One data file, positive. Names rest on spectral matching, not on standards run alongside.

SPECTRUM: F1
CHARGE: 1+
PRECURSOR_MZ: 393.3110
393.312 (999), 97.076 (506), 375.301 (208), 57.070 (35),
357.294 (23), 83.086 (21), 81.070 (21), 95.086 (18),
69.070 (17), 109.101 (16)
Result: Likely formula C23H40N2O3 ([M+H]+, ion C23H41N2O3+). Observed at 5.2 min.
Peaks:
- 57.070: C4H9+
- 81.070: C6H9+
- 83.086: C6H11+
- 97.076: C5H9N2+
- 375.301: C23H39N2O2+ (loss of H2O)
- 393.312: C23H41N2O3+ precursor

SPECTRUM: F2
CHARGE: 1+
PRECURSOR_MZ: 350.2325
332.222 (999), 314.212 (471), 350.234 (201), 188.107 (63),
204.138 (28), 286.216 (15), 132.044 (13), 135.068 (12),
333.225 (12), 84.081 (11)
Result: Likely formula C20H31NO4 ([M+H]+, ion C20H32NO4+). Observed at 5.3 min.
Ranked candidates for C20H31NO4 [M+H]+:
- CC12CC3(CCC4C(C)(C(=O)O)CCCC4(C)C3CC1O)CC(=O)N2 0.10
- other 0.90
Peaks:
- 188.107: C12H14NO+ (loss of C8H18O3)
- 314.212: C20H28NO2+ (loss of 2 H2O)
- 332.222: C20H30NO3+ (loss of H2O)
- 350.234: C20H32NO4+ precursor

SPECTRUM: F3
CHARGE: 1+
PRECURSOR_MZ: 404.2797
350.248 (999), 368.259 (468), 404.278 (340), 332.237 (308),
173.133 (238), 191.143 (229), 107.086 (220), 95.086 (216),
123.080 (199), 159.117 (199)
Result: Composition C24H38NO4+; not identified further. Observed at 5.3 min.
Peaks:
- 95.086: C7H11+
- 107.086: C8H11+
- 123.080: C8H11O+
- 159.117: C12H15+
- 173.133: C13H17+
- 191.143: C13H19O+
- 332.237: C24H30N+ (loss of H8O4)
- 350.248: C24H32NO+ (loss of 3 H2O)
- 368.259: C24H34NO2+ (loss of 2 H2O)
- 404.278: C24H38NO4+ precursor

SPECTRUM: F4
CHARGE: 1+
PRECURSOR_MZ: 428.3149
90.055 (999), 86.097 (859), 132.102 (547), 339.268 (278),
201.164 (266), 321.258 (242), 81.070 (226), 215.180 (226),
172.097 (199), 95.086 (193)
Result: Composition C27H42NO3+; not identified further. Observed at 5.3 min.
Peaks:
- 81.070: C6H9+
- 86.097: C5H12N+
- 90.055: C3H8NO2+
- 95.086: C7H11+
- 132.102: C6H14NO2+
- 172.097: C8H14NO3+
- 201.164: C15H21+
- 215.180: C16H23+
- 321.258: C24H33+ (loss of C3H9NO3)
- 339.268: C24H35O+ (loss of C3H7NO2)

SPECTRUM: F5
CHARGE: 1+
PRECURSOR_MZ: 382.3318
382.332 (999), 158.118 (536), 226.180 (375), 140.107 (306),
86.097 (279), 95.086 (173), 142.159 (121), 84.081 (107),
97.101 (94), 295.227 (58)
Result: Likely formula C23H43NO3 ([M+H]+, ion C23H44NO3+). Observed at 5.3 min.
Peaks:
- 84.081: C5H10N+
- 86.097: C5H12N+
- 95.086: C7H11+
- 97.101: C7H13+
- 140.107: C8H14NO+
- 142.159: C9H20N+
- 158.118: C8H16NO2+
- 226.180: C13H24NO2+ (loss of C10H20O)
- 295.227: C18H31O3+ (loss of C5H13N)
- 382.332: C23H44NO3+ precursor

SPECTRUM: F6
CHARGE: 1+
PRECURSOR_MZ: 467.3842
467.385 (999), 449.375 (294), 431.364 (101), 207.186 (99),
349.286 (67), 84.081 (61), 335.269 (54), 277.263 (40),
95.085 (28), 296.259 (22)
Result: Likely formula C27H50N2O4 ([M+H]+, ion C27H51N2O4+). Observed at 5.3 min.
Peaks:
- 84.081: C5H10N+
- 95.085: C7H11+
- 207.186: C13H23N2+
- 277.263: C18H33N2+ (loss of C9H18O4)
- 296.259: C18H34NO2+ (loss of C9H17NO2)
- 335.269: C20H35N2O2+ (loss of C7H16O2)
- 349.286: C21H37N2O2+ (loss of C6H14O2)
- 431.364: C27H47N2O2+ (loss of 2 H2O)
- 449.375: C27H49N2O3+ (loss of H2O)
- 467.385: C27H51N2O4+ precursor

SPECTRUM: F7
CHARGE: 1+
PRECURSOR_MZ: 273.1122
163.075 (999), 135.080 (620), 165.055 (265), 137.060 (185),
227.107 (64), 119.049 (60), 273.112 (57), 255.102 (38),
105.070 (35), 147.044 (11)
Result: [M+H]+, C16H16O4, COc1ccc(C(C)C(=O)c2ccc(O)cc2O)cc1, Angolensin (r) [level 2]. Belongs to Phenylpropanoids and polyketides / Alpha-methyldeoxybenzoin flavonoids. Observed at 5.3 min.
Peaks:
- 119.049: C8H7O+ (loss of C8H10O3)
- 135.080: C9H11O+ (piece *C(C)c1ccc(OC)cc1)
- 137.060: C8H9O2+ (loss of C8H8O2)
- 163.075: C10H11O2+ (piece *C(=O)C(C)c1ccc(OC)cc1)
- 165.055: C9H9O3+ (piece *C(C)C(=O)c1ccc(O)cc1O)
- 227.107: C15H15O2+ (loss of CH2O2)
- 255.102: C16H15O3+ (loss of H2O)
- 273.112: C16H17O4+ precursor

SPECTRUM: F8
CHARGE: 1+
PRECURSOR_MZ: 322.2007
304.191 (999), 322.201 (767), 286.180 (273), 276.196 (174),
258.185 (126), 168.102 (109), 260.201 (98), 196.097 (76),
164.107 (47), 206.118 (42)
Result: Likely formula C18H27NO4 ([M+H]+, ion C18H28NO4+). Observed at 5.4 min.
Peaks:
- 164.107: C10H14NO+ (loss of C8H14O3)
- 168.102: C9H14NO2+ (loss of C9H14O2)
- 196.097: C10H14NO3+ (loss of C8H14O)
- 206.118: C12H16NO2+ (loss of C6H12O2)
- 258.185: C17H24NO+ (loss of CH2O2 + H2O)
- 260.201: C17H26NO+ (loss of CH2O3)
- 276.196: C17H26NO2+ (loss of CH2O2)
- 286.180: C18H24NO2+ (loss of 2 H2O)
- 304.191: C18H26NO3+ (loss of H2O)
- 322.201: C18H28NO4+ precursor

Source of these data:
Source given for the study: environmental samples
MS platform: Q Exactive
Method: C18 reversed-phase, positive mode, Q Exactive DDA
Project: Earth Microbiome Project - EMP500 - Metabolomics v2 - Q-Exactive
